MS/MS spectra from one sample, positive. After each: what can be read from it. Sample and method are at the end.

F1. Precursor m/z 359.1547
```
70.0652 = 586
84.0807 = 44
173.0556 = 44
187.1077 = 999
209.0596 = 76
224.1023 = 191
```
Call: C14H23N4O7+; most likely C14H22N4O7 as [M+H]+. No structure assigned. Class: Polypeptides. RT 0.9 min.
Peak formulas, by exact mass: m/z 224.1023 C10H14N3O3+; m/z 187.1077 C8H15N2O3+; m/z 173.0556 C6H9N2O4+; m/z 84.0807 C5H10N+; m/z 70.0652 C4H8N+
Ranked candidates for C14H22N4O7 [M+H]+: CC(NC(=O)C1CCCN1C(=O)CNC(=O)C(N)CC(=O)O)C(=O)O (in silico): 0.20; something else: 0.80

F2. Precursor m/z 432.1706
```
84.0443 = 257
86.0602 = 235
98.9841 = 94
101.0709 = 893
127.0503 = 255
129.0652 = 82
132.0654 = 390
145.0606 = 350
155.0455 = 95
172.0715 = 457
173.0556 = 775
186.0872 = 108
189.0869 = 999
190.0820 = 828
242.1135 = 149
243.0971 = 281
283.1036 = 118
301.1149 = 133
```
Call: C16H26N5O9+; most likely C16H25N5O9 as [M+H]+. No structure assigned. Class: Carboxylic acids and derivatives. RT 0.9 min.
Peak formulas, by exact mass: m/z 301.1149 C11H17N4O6+; m/z 283.1036 C11H15N4O5+; m/z 243.0971 C10H15N2O5+; m/z 242.1135 C10H16N3O4+; m/z 190.0820 C6H12N3O4+; m/z 189.0869 C7H13N2O4+; m/z 186.0872 C7H12N3O3+; m/z 173.0556 C6H9N2O4+; m/z 172.0715 C6H10N3O3+; m/z 155.0455 C6H7N2O3+; m/z 145.0606 C5H9N2O3+; m/z 132.0654 C5H10NO3+; m/z 129.0652 C5H9N2O2+; m/z 127.0503 C5H7N2O2+; m/z 101.0709 C4H9N2O+; m/z 86.0602 C4H8NO+; m/z 84.0443 C4H6NO+
Ranked candidates for C16H25N5O9 [M+H]+: NC(=O)CCC(NC(=O)CNC(=O)C(N)CC(=O)O)C(=O)N1CC(O)CC1C(=O)O (in silico): 0.14; something else: 0.86

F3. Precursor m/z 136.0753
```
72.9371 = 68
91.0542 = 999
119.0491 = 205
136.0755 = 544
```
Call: Composition C8H10NO+; not identified further. RT 0.9 min.
Peak formulas, by exact mass: m/z 136.0755 C8H10NO+ precursor; m/z 119.0491 C8H7O+; m/z 91.0542 C7H7+

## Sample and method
Sample origin: Ursus thibetanus
Mass spectrometer: Q Exactive
Method: LC-MS/MS, Q Exactive, DDA
Material: feces
Extract: 50% methanol
Title: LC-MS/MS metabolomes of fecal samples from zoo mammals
Tags: Feces
